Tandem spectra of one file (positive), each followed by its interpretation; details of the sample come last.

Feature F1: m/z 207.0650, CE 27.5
79.0549 <200> = C6H7+;
91.0547 <410> = C7H7+;
103.0546 <333> = C8H7+;
105.0702 <377> = C8H9+;
109.0650 <166> = C7H9O+ loss of C4H2O3;
115.0544 <148> = C9H7+ loss of C2H4O4;
118.0416 <88> = C8H6O+•;
119.0493 <296> = C8H7O+ loss of C3H4O3;
123.0805 <94> = C8H11O+ loss of C3O3;
131.0492 <164> = C9H7O+ loss of C2H4O3;
133.0648 <268> = C9H9O+ loss of C2H2O3;
146.0362 <123> = C9H6O2+•;
147.0440 <319> = C9H7O2+ loss of C2H4O2;
151.0753 <155> = C9H11O2+ loss of C2O2;
161.0597 <418> = C10H9O2+ loss of CH2O2;
179.0701 <115> = C10H11O3+ loss of CO;
189.0544 <99> = C11H9O3+ loss of H2O;
207.0651 <999> = C11H11O4+ precursor
Assignment: The ion is C11H11O4+. (p = 1.00).

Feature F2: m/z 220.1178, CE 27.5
57.0707 <60> = C4H9+;
59.0499 <53> = C3H7O+;
67.0551 <55> = C5H7+;
69.0706 <60> = C5H9+;
70.0294 <63> = C3H4NO+;
72.0451 <150> = C3H6NO+;
85.0654 <108> = C5H9O+;
90.0554 <999> = C3H8NO2+;
95.0495 <63> = C6H7O+;
98.0240 <138> = C4H4NO2+;
100.0397 <36> = C4H6NO2+;
103.0757 <74> = C5H11O2+ (*C(O)C(C)(C)CO);
116.0344 <150> = C4H6NO3+ (*C(=O)NCCC(=O)O);
124.0758 <154> = C7H10NO+ loss of C2H8O4;
142.0863 <77> = C7H12NO2+ loss of C2H6O3;
184.0966 <218> = C9H14NO3+ loss of 2 H2O;
202.1072 <289> = C9H16NO4+ loss of H2O;
220.1177 <310> = C9H18NO5+ precursor
Assignment: Level 2: pantothenic acid | C9H17NO5 | [M+H]+ | CC(C)(CO)C(O)C(=O)NCCC(=O)O. (Organooxygen compounds).

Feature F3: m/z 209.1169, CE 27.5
55.0186 <217> = C3H3O+;
55.0550 <361> = C4H7+;
67.0549 <488> = C5H7+;
69.0706 <205> = C5H9+;
79.0548 <744> = C6H7+;
81.0704 <514> = C6H9+;
91.0547 <310> = C7H7+;
93.0703 <980> = C7H9+;
95.0495 <216> = C6H7O+;
95.0859 <999> = C7H11+;
105.0702 <201> = C8H9+;
107.0494 <245> = C7H7O+;
107.0858 <630> = C8H11+;
117.0700 <220> = C9H9+ loss of C3H8O3;
121.1013 <206> = C9H13+ loss of C3H4O3;
135.1167 <740> = C10H15+ loss of C2H2O3;
145.1010 <519> = C11H13+ loss of CH2O2 + H2O;
163.1116 <570> = C11H15O+ loss of CH2O2
Assignment: The ion is C12H17O3+. (p = 1.00).

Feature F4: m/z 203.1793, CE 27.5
55.0550 <112> = C4H7+;
60.0452 <108>;
67.0549 <144> = C5H7+;
69.0706 <193> = C5H9+;
81.0705 <310> = C6H9+;
91.0547 <156> = C7H7+;
93.0703 <132> = C7H9+;
95.0859 <383> = C7H11+;
105.0702 <722> = C8H9+ loss of C7H14;
107.0857 <233> = C8H11+ loss of C7H12;
109.1014 <294> = C8H13+ loss of C7H10;
119.0857 <746> = C9H11+ loss of C6H12;
121.1013 <170> = C9H13+ loss of C6H10;
133.1011 <608> = C10H13+ loss of C5H10;
145.1010 <202> = C11H13+ loss of C4H10;
147.1166 <719> = C11H15+ loss of C4H8;
161.1324 <354> = C12H17+ loss of C3H6;
203.1792 <999> = C15H23+ precursor
Assignment: The ion is C15H23+. (p = 1.00).

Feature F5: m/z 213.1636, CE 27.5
69.0707 <97> = C5H9+;
79.0551 <58> = C6H7+;
91.0548 <96> = C7H7+;
105.0702 <579> = C8H9+;
107.0858 <75> = C8H11+;
119.0857 <476> = C9H11+ loss of C7H10;
121.1014 <81> = C9H13+ loss of C7H8;
128.0621 <92> = C10H8+•;
129.0700 <86> = C10H9+ loss of C6H12;
142.0777 <178> = C11H10+•;
143.0855 <460> = C11H11+ loss of C5H10;
156.0932 <142> = C12H12+•;
157.1012 <533> = C12H13+ loss of C4H8;
171.1167 <497> = C13H15+ loss of C3H6;
183.1168 <56> = C14H15+ loss of C2H6;
185.1323 <81> = C14H17+ loss of C2H4;
195.0650 <289>;
213.1636 <999> = C16H21+ precursor
Assignment: The ion is C16H21+. (p = 1.00).

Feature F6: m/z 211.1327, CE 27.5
55.0551 <420> = C4H7+;
67.0549 <306> = C5H7+;
79.0549 <356> = C6H7+;
81.0341 <999> = C5H5O+;
81.0704 <393> = C6H9+;
83.0497 <511> = C5H7O+;
83.0861 <313> = C6H11+;
91.0547 <356> = C7H7+;
93.0705 <219> = C7H9+;
95.0496 <403> = C6H7O+;
95.0859 <171> = C7H11+;
105.0702 <257> = C8H9+;
119.0856 <214> = C9H11+ loss of C3H8O3;
147.1168 <159> = C11H15+ loss of CH2O2 + H2O;
157.1014 <142> = C12H13+ loss of 3 H2O;
175.1117 <153> = C12H15O+ loss of 2 H2O;
193.1223 <360> = C12H17O2+ loss of H2O;
211.1327 <148> = C12H19O3+ precursor
Assignment: The ion is C12H19O3+. (p = 1.00).
Ranked candidates for C12H18O3 [M+H]+: 2-furan-octanoic acid, O=C(O)CCCCCCCc1ccco1, p=0.47; something else, p=0.53

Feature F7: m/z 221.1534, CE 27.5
79.0548 <52> = C6H7+;
81.0705 <76> = C6H9+;
91.0547 <174> = C7H7+;
93.0703 <235> = C7H9+;
95.0860 <74> = C7H11+;
105.0701 <154> = C8H9+;
107.0858 <118> = C8H11+;
119.0857 <215> = C9H11+;
121.0649 <999> = C8H9O+;
133.1011 <78> = C10H13+ loss of C4H8O2;
135.0805 <86> = C9H11O+ loss of C5H10O;
145.1009 <59> = C11H13+ loss of C3H8O2;
147.0804 <109> = C10H11O+ loss of C4H10O;
161.1323 <55> = C12H17+ loss of C2H4O2;
165.0910 <78> = C10H13O2+ loss of C4H8;
175.1481 <66> = C13H19+ loss of CH2O2;
203.1428 <86> = C14H19O+ loss of H2O;
221.1534 <420> = C14H21O2+ precursor
Assignment: The ion is C14H21O2+. (p = 1.00).

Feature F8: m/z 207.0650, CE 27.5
79.0548 <203> = C6H7+;
81.0705 <121>;
91.0547 <431> = C7H7+;
95.0860 <129>;
103.0546 <274> = C8H7+;
105.0702 <451> = C8H9+;
107.0858 <112> = C8H11+ loss of C3O4;
109.0651 <269> = C7H9O+ loss of C4H2O3;
115.0546 <191> = C9H7+ loss of C2H4O4;
117.0701 <113> = C9H9+ loss of C2H2O4;
119.0493 <287> = C8H7O+ loss of C3H4O3;
123.0805 <213> = C8H11O+ loss of C3O3;
131.0491 <132> = C9H7O+ loss of C2H4O3;
133.0649 <203> = C9H9O+ loss of C2H2O3;
147.0439 <279> = C9H7O2+ loss of C2H4O2;
151.0755 <149> = C9H11O2+ loss of C2O2;
161.0597 <291> = C10H9O2+ loss of CH2O2;
207.0650 <999> = C11H11O4+ precursor
Assignment: The ion is C11H11O4+. (p = 1.00).

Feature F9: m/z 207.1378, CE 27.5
91.0548 <999> = C7H7+;
105.0702 <358> = C8H9+;
107.0860 <168> = C8H11+;
109.0651 <792> = C7H9O+ loss of C6H10O;
119.0493 <860> = C8H7O+ loss of C5H12O;
119.0857 <305> = C9H11+ loss of C4H8O2;
121.1014 <217> = C9H13+ loss of C4H6O2;
123.0806 <333> = C8H11O+ loss of C5H8O;
147.0440 <671>;
147.1168 <189> = C11H15+ loss of C2H4O2;
149.0961 <369> = C10H13O+ loss of C3H6O;
151.0754 <307> = C9H11O2+ loss of C4H8;
161.1325 <167> = C12H17+ loss of CH2O2;
175.0390 <678>;
179.0705 <168>;
189.1272 <252> = C13H17O+ loss of H2O;
192.0415 <205>;
207.1378 <553> = C13H19O2+ precursor
Assignment: The ion is C13H19O2+. (p = 0.99).

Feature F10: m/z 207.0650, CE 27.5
65.0393 <97> = C5H5+;
89.0390 <56> = C7H5+;
91.0547 <999> = C7H7+ benzyl/tropylium;
105.0339 <79> = C7H5O+;
105.0703 <61>;
118.0416 <68>;
119.0493 <953> = C8H7O+ loss of C3H4O3;
120.0810 <70>;
121.0844 <145>;
132.0205 <72>;
147.0440 <724> = C9H7O2+ coumaroyl acylium;
149.0234 <100> = C8H5O3+ loss of C3H6O;
157.0397 <65>;
164.0469 <58>;
175.0389 <822> = C10H7O3+ loss of CH4O;
179.0701 <82> = C10H11O3+ loss of CO;
192.0414 <110> = C10H8O4+•;
207.0652 <414> = C11H11O4+ precursor
Assignment: Sinapic acid, C11H12O5, [M+H-H2O]+, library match (level 2). SMILES c1c(C=CC(=O)O)cc(OC)c(O)c1OC.

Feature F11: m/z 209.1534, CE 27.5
69.0342 <766> = C4H5O+;
79.0549 <247> = C6H7+;
81.0705 <208> = C6H9+;
83.0497 <265> = C5H7O+;
91.0547 <282> = C7H7+;
93.0703 <207> = C7H9+;
95.0496 <209> = C6H7O+;
107.0858 <559> = C8H11+;
109.0650 <214> = C7H9O+;
121.0649 <264> = C8H9O+ loss of C5H12O;
121.1013 <296> = C9H13+ loss of C4H8O2;
125.0962 <637> = C8H13O+ loss of C5H8O;
131.0855 <219> = C10H11+ loss of C3H10O2;
135.0805 <193> = C9H11O+ loss of C4H10O;
149.0598 <219>;
149.0960 <301> = C10H13O+ loss of C3H8O;
191.1429 <839> = C13H19O+ loss of H2O;
209.1535 <999> = C13H21O2+ precursor
Assignment: The ion is C13H21O2+. (p = 1.00).

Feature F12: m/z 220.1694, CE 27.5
118.0653 <105> = C8H8N+;
132.0807 <30> = C9H10N+ loss of C5H12O;
133.0888 <14>;
146.0963 <30> = C10H12N+ loss of C4H10O;
162.0913 <54> = C10H12NO+ loss of C4H10;
176.1075 <41> = C11H14NO+ loss of C3H8;
176.1433 <284> = C12H18N+ loss of C2H4O;
177.1148 <15>;
190.1226 <31> = C12H16NO+ loss of C2H6;
202.1583 <10>;
220.1694 <999> = C14H22NO+ precursor
Assignment: C14H22NO+; most likely C14H21NO as [M+H]+. No structure assigned. (p = 0.98).
Ranked candidates for C14H21NO [M+H]+: 4-(4-butylphenyl)morpholine, CCCCc1ccc(N2CCOCC2)cc1, p=0.14; 4-[4-(2-methylpropyl)phenyl]morpholine, CC(C)Cc1ccc(N2CCOCC2)cc1, p=0.05; 4-[3-(2-methylpropyl)phenyl]morpholine, CC(C)Cc1cccc(N2CCOCC2)c1, p=0.04; something else, p=0.77

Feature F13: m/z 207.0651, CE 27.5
65.0394 <103> = C5H5+;
69.9918 <34>;
89.0390 <53> = C7H5+;
91.0548 <999> = C7H7+ benzyl/tropylium;
118.0417 <105> = C8H6O+•;
119.0493 <826> = C8H7O+ loss of C3H4O3;
132.0206 <84>;
135.0439 <48> = C8H7O2+ loss of C3H4O2;
136.0519 <33>;
147.0440 <655> = C9H7O2+ coumaroyl acylium;
149.0233 <140> = C8H5O3+ loss of C3H6O;
157.0395 <65>;
164.0469 <67>;
175.0390 <795> = C10H7O3+ loss of CH4O;
177.0182 <32> = C9H5O4+ loss of C2H6;
179.0704 <84> = C10H11O3+ loss of CO;
192.0416 <276> = C10H8O4+•;
207.0652 <492> = C11H11O4+ precursor
Assignment: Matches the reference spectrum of Sinapic acid. Formula C11H12O5, ion [M+H-H2O]+, structure COc1cc(C=CC(=O)O)cc(OC)c1O. Class: Phenylpropanoids and polyketides > Cinnamic acids and derivatives.

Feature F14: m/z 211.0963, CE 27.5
55.0187 <260> = C3H3O+;
55.0550 <162> = C4H7+;
67.0550 <394> = C5H7+;
69.0343 <291> = C4H5O+;
79.0549 <139> = C6H7+;
81.0341 <182> = C5H5O+;
81.0705 <225> = C6H9+;
91.0547 <223> = C7H7+;
93.0703 <177> = C7H9+;
95.0496 <549> = C6H7O+;
95.0859 <153> = C7H11+;
119.0857 <183> = C9H11+ loss of C2H4O4;
123.0441 <515> = C7H7O2+ loss of C4H8O2;
125.0233 <171> = C6H5O3+ loss of C5H10O;
151.0389 <999> = C8H7O3+ loss of C3H8O;
169.0495 <459> = C8H9O4+ loss of C3H6;
193.0860 <344> = C11H13O3+ loss of H2O;
211.0959 <873> = C11H15O4+ precursor
Assignment: C11H15O4+; most likely C11H14O4 as [M+H]+. No structure assigned. (p = 0.77).

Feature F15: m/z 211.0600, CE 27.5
68.9977 <46>;
79.0548 <38>;
85.0290 <231> = C4H5O2+;
91.0547 <92> = C7H7+;
95.0496 <54> = C6H7O+;
105.0338 <48>;
109.0286 <92> = C6H5O2+;
119.0493 <49> = C8H7O+ loss of C2H4O4;
123.0442 <195> = C7H7O2+ loss of C3H4O3;
127.0391 <41>;
147.0439 <209> = C9H7O2+ loss of CH2O2 + H2O;
151.0389 <436> = C8H7O3+ loss of C2H4O2;
165.0547 <192> = C9H9O3+ loss of CH2O2;
167.0702 <101>;
169.0492 <47> = C8H9O4+ loss of C2H2O;
175.0389 <93> = C10H7O3+ loss of 2 H2O;
193.0495 <999> = C10H9O4+ loss of H2O;
211.0598 <385> = C10H11O5+ precursor
Assignment: Formula C10H10O5, ion [M+H]+. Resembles 2,4-diacetylphloroglucinol (CC(=O)c1c(O)cc(O)c(C(C)=O)c1O) but not peak for peak; possibly an isomer. (Organic oxygen compounds / Organooxygen compounds).

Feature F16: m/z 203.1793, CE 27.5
67.0550 <196> = C5H7+;
69.0707 <74> = C5H9+;
79.0550 <95> = C6H7+;
81.0705 <461> = C6H9+;
91.0547 <130> = C7H7+;
93.0703 <221> = C7H9+;
95.0860 <737> = C7H11+;
105.0702 <342> = C8H9+ loss of C7H14;
107.0858 <471> = C8H11+ loss of C7H12;
109.1014 <435> = C8H13+ loss of C7H10;
119.0857 <315> = C9H11+ loss of C6H12;
121.1014 <171> = C9H13+ loss of C6H10;
123.1173 <70> = C9H15+ loss of C6H8;
133.1012 <227> = C10H13+ loss of C5H10;
147.1168 <403> = C11H15+ loss of C4H8;
161.1324 <128> = C12H17+ loss of C3H6;
175.1482 <89> = C13H19+ loss of C2H4;
203.1794 <999> = C15H23+ precursor
Assignment: The ion is C15H23+. (p = 1.00).

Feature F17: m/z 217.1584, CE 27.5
55.0550 <46> = C4H7+;
69.0342 <71> = C4H5O+;
81.0705 <44> = C6H9+;
83.0497 <44> = C5H7O+;
95.0859 <52> = C7H11+;
105.0701 <52> = C8H9+;
107.0859 <90> = C8H11+;
111.0443 <66>;
119.0856 <61> = C9H11+ loss of C6H10O;
133.1009 <55> = C10H13+ loss of C5H8O;
143.0855 <58> = C11H11+ loss of C4H10O;
147.0802 <49> = C10H11O+ loss of C5H10;
155.0701 <84>;
157.1011 <50> = C12H13+ loss of C3H8O;
161.0959 <168> = C11H13O+ loss of C4H8;
173.0810 <48>;
175.1117 <72> = C12H15O+ loss of C3H6;
217.1584 <999> = C15H21O+ precursor
Assignment: The ion is C15H21O+. (p = 1.00).

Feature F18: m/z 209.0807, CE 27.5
55.0187 <309> = C3H3O+;
89.0391 <97> = C7H5+;
91.0548 <315> = C7H7+;
93.0340 <89> = C6H5O+;
93.0704 <121> = C7H9+;
95.0496 <179> = C6H7O+;
103.0546 <254> = C8H7+;
106.0416 <219> = C7H6O+•;
117.0336 <99> = C8H5O+ loss of C3H8O3;
121.0649 <418> = C8H9O+ loss of C3H4O3;
131.0492 <259> = C9H7O+ loss of C2H6O3;
134.0361 <119> = C8H6O2+•;
145.0284 <124> = C9H5O2+ loss of C2H8O2;
149.0597 <538> = C9H9O2+ loss of C2H4O2;
159.0442 <133> = C10H7O2+ loss of CH6O2;
177.0546 <999> = C10H9O3+ loss of CH4O;
191.0701 <134> = C11H11O3+ loss of H2O;
209.0806 <206> = C11H13O4+ precursor
Assignment: The ion is C11H13O4+. (p = 1.00).

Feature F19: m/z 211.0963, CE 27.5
55.0187 <231> = C3H3O+;
55.0550 <124> = C4H7+;
67.0550 <396> = C5H7+;
69.0342 <278> = C4H5O+;
79.0548 <125> = C6H7+;
81.0341 <130> = C5H5O+;
81.0704 <183> = C6H9+;
91.0547 <192> = C7H7+;
95.0496 <567> = C6H7O+;
95.0859 <154> = C7H11+;
105.0702 <124> = C8H9+;
119.0857 <146> = C9H11+ loss of C2H4O4;
123.0441 <529> = C7H7O2+ loss of C4H8O2;
125.0235 <141> = C6H5O3+ loss of C5H10O;
151.0388 <999> = C8H7O3+ loss of C3H8O;
169.0494 <516> = C8H9O4+ loss of C3H6;
193.0858 <316> = C11H13O3+ loss of H2O;
211.0961 <900> = C11H15O4+ precursor
Assignment: C11H15O4+; most likely C11H14O4 as [M+H]+. No structure assigned. (p = 0.77).

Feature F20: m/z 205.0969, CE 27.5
115.0542 <39> = C9H7+ loss of C2H6N2O2;
117.0698 <37> = C9H9+ loss of C2H4N2O2;
118.0653 <528> = C8H8N+ (*c1c[nH]c2ccccc12);
130.0648 <33> = C9H8N+ indolylmethyl (quinolinium);
132.0807 <135> = C9H10N+ (*Cc1c[nH]c2ccccc12);
142.0649 <51> = C10H8N+ loss of CH5NO2;
143.0730 <79>;
144.0807 <228> = C10H10N+ loss of CH3NO2;
146.0599 <999> = C9H8NO+ loss of C2H5NO;
159.0917 <102> = C10H11N2+ tryptophan immonium;
170.0601 <94> = C11H8NO+ loss of H2O + NH3;
188.0705 <611> = C11H10NO2+ loss of NH3
Assignment: Tryptophan, C11H12N2O2, [M+H]+, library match (level 2). SMILES c1ccc2[nH]cc(CC(N)C(=O)O)c2c1. (Organoheterocyclic compounds > Indoles and derivatives).

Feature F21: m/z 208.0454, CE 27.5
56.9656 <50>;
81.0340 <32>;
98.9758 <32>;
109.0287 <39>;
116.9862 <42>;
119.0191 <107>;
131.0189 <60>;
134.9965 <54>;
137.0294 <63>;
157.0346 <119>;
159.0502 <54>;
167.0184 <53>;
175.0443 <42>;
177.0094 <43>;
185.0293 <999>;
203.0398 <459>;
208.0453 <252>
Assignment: No annotation.

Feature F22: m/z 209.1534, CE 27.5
79.0548 <47> = C6H7+;
81.0705 <61> = C6H9+;
83.0497 <48> = C5H7O+;
91.0548 <50> = C7H7+;
93.0703 <54> = C7H9+;
95.0496 <71> = C6H7O+;
95.0858 <53> = C7H11+;
107.0857 <50> = C8H11+;
109.0650 <999> = C7H9O+;
109.1015 <73> = C8H13+;
121.0646 <48> = C8H9O+ loss of C5H12O;
123.0804 <87> = C8H11O+ loss of C5H10O;
131.0855 <43> = C10H11+ loss of C3H10O2;
135.0804 <192> = C9H11O+ loss of C4H10O;
151.1116 <47> = C10H15O+ loss of C3H6O;
153.0910 <55> = C9H13O2+ loss of C4H8;
191.1430 <205> = C13H19O+ loss of H2O;
209.1534 <102> = C13H21O2+ precursor
Assignment: The ion is C13H21O2+. (p = 1.00).

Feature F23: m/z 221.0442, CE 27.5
81.0704 <19>;
91.0545 <17> = C7H7+;
95.0859 <19>;
105.0702 <19> = C8H9+;
107.0858 <22>;
109.1013 <20>;
117.0338 <17> = C8H5O+;
119.0493 <35> = C8H7O+;
119.0857 <24>;
145.0280 <20> = C9H5O2+ loss of C2H4O3;
147.0439 <195> = C9H7O2+ loss of C2H2O3;
163.0388 <41> = C9H7O3+ loss of C2H2O2;
173.0233 <30>;
175.0389 <77> = C10H7O3+ loss of CH2O2;
191.0338 <23> = C10H7O4+ loss of CH2O;
203.1794 <18>;
206.0209 <26> = C10H6O5+•;
221.0442 <999> = C11H9O5+ precursor
Assignment: The ion is C11H9O5+. (p = 0.99).

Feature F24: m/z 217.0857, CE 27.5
55.0550 <199> = C4H7+;
83.0497 <283> = C5H7O+;
101.0600 <113> = C5H9O2+;
105.0702 <133> = C8H9+;
111.0443 <359> = C6H7O2+;
128.0622 <161> = C10H8+•;
129.0699 <379> = C10H9+ loss of C3H4O3;
133.0651 <114> = C9H9O+ loss of C4H4O2;
155.0702 <444>;
157.0647 <202> = C11H9O+ loss of C2H4O2;
161.0960 <124> = C11H13O+ loss of C2O2;
173.0595 <158> = C11H9O2+ loss of C2H4O;
173.0806 <274>;
174.0675 <122> = C11H10O2+•;
185.0597 <372> = C12H9O2+ loss of CH4O;
189.0909 <999> = C12H13O2+ loss of CO;
202.0624 <202> = C12H10O3+•;
217.0855 <973> = C13H13O3+ precursor
Assignment: The ion is C13H13O3+. (p = 0.99).

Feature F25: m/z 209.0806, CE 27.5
55.0187 <127> = C3H3O+;
65.0393 <136> = C5H5+;
75.0447 <134> = C3H7O2+;
78.0470 <151> = C6H6+•;
91.0547 <481> = C7H7+;
93.0340 <296> = C6H5O+;
93.0703 <160> = C7H9+;
95.0496 <236> = C6H7O+;
103.0545 <220> = C8H7+;
106.0416 <884> = C7H6O+•;
121.0649 <905> = C8H9O+ loss of C3H4O3;
125.0597 <247> = C7H9O2+ loss of C4H4O2;
134.0361 <149> = C8H6O2+•;
149.0596 <999> = C9H9O2+ loss of C2H4O2;
153.0908 <195> = C9H13O2+ loss of C2O2;
177.0545 <402> = C10H9O3+ loss of CH4O;
181.0858 <194> = C10H13O3+ loss of CO;
209.0806 <202> = C11H13O4+ precursor
Assignment: The ion is C11H13O4+. (p = 1.00).

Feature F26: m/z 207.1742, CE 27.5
67.0550 <153> = C5H7+;
69.0706 <169> = C5H9+;
81.0705 <244> = C6H9+;
83.0497 <274> = C5H7O+;
93.0703 <166> = C7H9+;
95.0860 <286> = C7H11+;
97.0652 <162> = C6H9O+;
105.0702 <210> = C8H9+;
107.0858 <199> = C8H11+;
109.0650 <170> = C7H9O+ loss of C7H14;
109.1014 <191> = C8H13+ loss of C6H10O;
123.0805 <407> = C8H11O+ loss of C6H12;
125.0961 <190> = C8H13O+ loss of C6H10;
133.1011 <241> = C10H13+ loss of C4H10O;
147.1167 <188> = C11H15+ loss of C3H8O;
151.1115 <163> = C10H15O+ loss of C4H8;
189.1636 <238> = C14H21+ loss of H2O;
207.1741 <999> = C14H23O+ precursor
Assignment: The ion is C14H23O+. (p = 1.00).

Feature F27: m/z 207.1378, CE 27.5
81.0706 <189> = C6H9+;
85.0290 <800> = C4H5O2+;
91.0547 <999> = C7H7+;
105.0702 <276> = C8H9+;
109.1014 <176> = C8H13+ loss of C5H6O2;
119.0493 <765> = C8H7O+ loss of C5H12O;
119.0859 <152> = C9H11+ loss of C4H8O2;
121.1013 <140> = C9H13+ loss of C4H6O2;
123.0442 <417> = C7H7O2+ loss of C6H12;
123.1170 <460> = C9H15+ loss of C4H4O2;
147.0440 <696>;
147.1167 <143> = C11H15+ loss of C2H4O2;
149.0234 <139>;
161.0596 <248>;
175.0389 <664>;
179.0701 <251>;
192.0417 <269>;
207.1379 <437> = C13H19O2+ precursor
Assignment: The ion is C13H19O2+. (p = 0.99).

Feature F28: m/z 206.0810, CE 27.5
91.0547 <104> = C7H7+;
103.0546 <145> = C8H7+;
105.0339 <35>;
118.0654 <345> = C8H8N+ loss of C3H4O3;
119.0493 <62> = C8H7O+ loss of C3H5NO2;
120.0810 <999> = C8H10N+ loss of C3H2O3;
130.0652 <124> = C9H8N+ loss of C2H4O3;
132.0809 <36>;
146.0600 <214> = C9H8NO+ loss of C2H4O2;
147.0440 <45> = C9H7O2+ loss of C2H5NO;
160.0757 <91> = C10H10NO+ loss of CH2O2;
170.0599 <71> = C11H8NO+ loss of 2 H2O;
175.0390 <59> = C10H7O3+ loss of CH5N;
188.0705 <200> = C11H10NO2+ loss of H2O;
206.0811 <115> = C11H12NO3+ precursor
Assignment: The ion is C11H12NO3+. (p = 1.00).
Ranked candidates for C11H11NO3 [M+H]+: 3-(2,3-dihydroindol-1-yl)-3-oxopropanoic acid, O=C(O)CC(=O)N1CCc2ccccc21, p=0.12; O=C(O)CC(=O)NC=Cc1ccccc1 (in silico), p=0.03; something else, p=0.85

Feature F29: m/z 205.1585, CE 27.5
57.0707 <33>;
79.0548 <167> = C6H7+;
81.0706 <37>;
91.0546 <69> = C7H7+;
93.0703 <185> = C7H9+;
97.0288 <67>;
105.0702 <378> = C8H9+;
107.0858 <496> = C8H11+ loss of C6H10O;
119.0855 <76> = C9H11+ loss of C5H10O;
121.1013 <141> = C9H13+ loss of C5H8O;
131.0854 <64> = C10H11+ loss of C4H10O;
145.1011 <62> = C11H13+ loss of C3H8O;
149.0232 <186>;
149.0960 <999> = C10H13O+ loss of C4H8;
163.1116 <117> = C11H15O+ loss of C3H6;
167.1065 <116>;
187.1481 <54> = C14H19+ loss of H2O;
205.1586 <413> = C14H21O+ precursor
Assignment: The ion is C14H21O+. (p = 1.00).

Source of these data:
Study organism: Cyperus rotundus
MS platform: Q Exactive
Study: Reference metabolome of Cyperus rotundus, several tissues, redundant spectra removed
